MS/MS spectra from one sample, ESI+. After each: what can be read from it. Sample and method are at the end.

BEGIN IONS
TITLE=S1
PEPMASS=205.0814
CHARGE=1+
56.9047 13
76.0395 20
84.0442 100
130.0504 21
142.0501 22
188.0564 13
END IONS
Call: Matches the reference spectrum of Glutamylglycine. Formula C7H12N2O5, ion [M+H]+, structure O=C(CCC(N)C(=O)O)NCC(=O)O. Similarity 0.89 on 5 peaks. It comes off at 12.3 min. Collision energy 50.
Fragment ions: 76.0395 C2H6NO2+ | 84.0442 C4H6NO+ | 130.0504 C5H8NO3+ loss of C2H5NO2 | 142.0501 C6H8NO3+ loss of CH5NO2

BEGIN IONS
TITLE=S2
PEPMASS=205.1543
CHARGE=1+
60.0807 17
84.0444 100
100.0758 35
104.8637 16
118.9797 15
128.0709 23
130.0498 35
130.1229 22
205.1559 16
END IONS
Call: The ion is C9H21N2O3+. (p = 0.98). It comes off at 12.4 min. Collision energy 50.
Fragment ions: 60.0807 C3H10N+ | 84.0444 C4H6NO+ | 100.0758 C5H10NO+ | 128.0709 C6H10NO2+ loss of C3H11NO | 130.1229 C7H16NO+ loss of C2H5NO2 | 205.1559 C9H21N2O3+ (precursor)

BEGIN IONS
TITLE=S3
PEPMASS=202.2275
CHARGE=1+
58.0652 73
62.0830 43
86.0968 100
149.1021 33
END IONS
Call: The ion is C11H28N3+. (p = 0.93). It comes off at 11.6 min. Collision energy 50.
Fragment ions: 58.0652 C3H8N+ | 86.0968 C5H12N+
Structure candidates for C11H27N3 [M+H]+, most likely first: 2,6,10-Trimethyl-2,6,10-triazaundecane, CN(C)CCCN(C)CCCN(C)C, p=0.37 | N-ethyl-n-[3-(propylamino)propyl]propane-1,3-diamine, CCCNCCCNCCCNCC, p=0.08 | none of these, p=0.55

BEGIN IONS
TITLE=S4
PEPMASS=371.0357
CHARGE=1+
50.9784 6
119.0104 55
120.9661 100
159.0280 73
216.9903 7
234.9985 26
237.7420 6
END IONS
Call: Neutral formula C10H13N4O8P ([M+Na]+); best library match Inosine-5'-monophosphate, SMILES O=P(O)(O)OCC1OC(n2cnc3c(O)ncnc32)C(O)C1O. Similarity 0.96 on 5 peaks. It comes off at 11.9 min. Collision energy 50.
Fragment ions: 119.0104 C5H4NaO2+

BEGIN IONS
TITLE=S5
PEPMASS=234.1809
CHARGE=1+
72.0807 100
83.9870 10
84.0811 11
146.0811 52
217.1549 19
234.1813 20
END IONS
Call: C10H24N3O3+; most likely C10H23N3O3 as [M+H]+. No structure assigned. (p = 0.97). It comes off at 14.6 min. Collision energy 50.
Fragment ions: 72.0807 C4H10N+ | 84.0811 C5H10N+ | 146.0811 C6H12NO3+ loss of C4H12N2 | 217.1549 C10H21N2O3+ loss of NH3 | 234.1813 C10H24N3O3+ (precursor)
Structure candidates for C10H23N3O3 [M+H]+, most likely first: NCCCCNCCCNC(=O)C(O)CO (in silico), p=0.17 | NCCCNCCCCNC(=O)C(O)CO (in silico), p=0.05 | none of these, p=0.78

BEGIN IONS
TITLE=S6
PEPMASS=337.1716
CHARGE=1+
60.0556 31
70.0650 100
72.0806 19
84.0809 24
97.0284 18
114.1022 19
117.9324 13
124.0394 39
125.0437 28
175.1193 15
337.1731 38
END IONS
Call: C12H25N4O7+; most likely C12H24N4O7 as [M+H]+. No structure assigned. (p = 0.92). It comes off at 13.6 min. Collision energy 50.
Fragment ions: 70.0650 C4H8N+ | 72.0806 C4H10N+ | 84.0809 C5H10N+ | 97.0284 C5H5O2+ | 114.1022 C5H12N3+ | 124.0394 C6H6NO2+ | 125.0437 C3H9O5+ | 175.1193 C6H15N4O2+ | 337.1731 C12H25N4O7+ (precursor)
Structure candidates for C12H24N4O7 [M+H]+, most likely first: NC(N)=NCCCC(NCC(=O)C(O)C(O)C(O)CO)C(=O)O, p=0.04 | N2-Fructopyranosylarginine, N=C(N)NCCCC(NCC1(O)OCC(O)C(O)C1O)C(=O)O, p=0.04 | NC(N)=NCCCC(N)C(=O)OCC1OC(O)C(O)C(O)C1O, p=0.04 | none of these, p=0.88

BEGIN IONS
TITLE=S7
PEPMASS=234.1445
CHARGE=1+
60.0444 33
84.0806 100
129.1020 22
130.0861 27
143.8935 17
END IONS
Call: C9H20N3O4+; most likely C9H19N3O4 as [M+H]+. No structure assigned. (p = 0.98). It comes off at 14.4 min. Collision energy 50.
Fragment ions: 60.0444 C2H6NO+ | 84.0806 C5H10N+ | 129.1020 C6H13N2O+ | 130.0861 C6H12NO2+
Structure candidates for C9H19N3O4 [M+H]+, most likely first: Seryl-lysine, NCCCCC(NC(=O)C(N)CO)C(=O)O, p=0.33 | Lysyl-serine, NCCCCC(N)C(=O)NC(CO)C(=O)O, p=0.05 | none of these, p=0.62

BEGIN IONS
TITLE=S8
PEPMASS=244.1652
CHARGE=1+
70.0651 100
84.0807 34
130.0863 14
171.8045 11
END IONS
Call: C11H22N3O3+; most likely C11H21N3O3 as [M+H]+. No structure assigned. (p = 0.99). It comes off at 12.9 min. Collision energy 50.
Fragment ions: 70.0651 C4H8N+ | 84.0807 C5H10N+ | 130.0863 C6H12NO2+
Structure candidates for C11H21N3O3 [M+H]+, most likely first: prolyllysine, NCCCCC(NC(=O)C1CCCN1)C(=O)O, p=0.15 | N6-Prolyl-Lysine, NC(CCCCNC(=O)C1CCCN1)C(=O)O, p=0.05 | none of these, p=0.80

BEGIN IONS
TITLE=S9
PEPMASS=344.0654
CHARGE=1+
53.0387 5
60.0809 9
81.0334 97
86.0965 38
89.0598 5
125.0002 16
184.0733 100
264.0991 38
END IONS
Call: Formula only (level 4): ion C10H20NO8P2+; adduct uncertain. It comes off at 13.0 min. Collision energy 50.
Fragment ions: 53.0387 C4H5+ | 60.0809 C3H10N+ | 81.0334 C5H5O+ | 86.0965 C5H12N+ | 89.0598 C4H9O2+ | 125.0002 C2H6O4P+ | 184.0733 C5H15NO4P+ | 264.0991 C10H19NO5P+ loss of HPO3

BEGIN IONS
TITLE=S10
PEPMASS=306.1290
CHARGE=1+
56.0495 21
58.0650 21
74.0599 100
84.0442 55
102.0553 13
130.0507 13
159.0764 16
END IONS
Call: C11H20N3O7+; most likely C11H19N3O7 as [M+H]+. No structure assigned. (p = 0.97). It comes off at 12.3 min. Collision energy 50.
Fragment ions: 56.0495 C3H6N+ | 58.0650 C3H8N+ | 74.0599 C3H8NO+ | 84.0442 C4H6NO+ | 102.0553 C4H8NO2+ | 130.0507 C5H8NO3+ | 159.0764 C6H11N2O3+

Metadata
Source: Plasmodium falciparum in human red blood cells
MS platform: Thermo Orbitrap Exploris 240
Sample metadata: dose: 41 µM; health: infected; material: red blood cells; strain: PfD7-GFP; time: 8 h; chromatography: HILIC; Atlantis Premier BEH Z-HILIC (100 x 2.1mm, 1.7um)
Study: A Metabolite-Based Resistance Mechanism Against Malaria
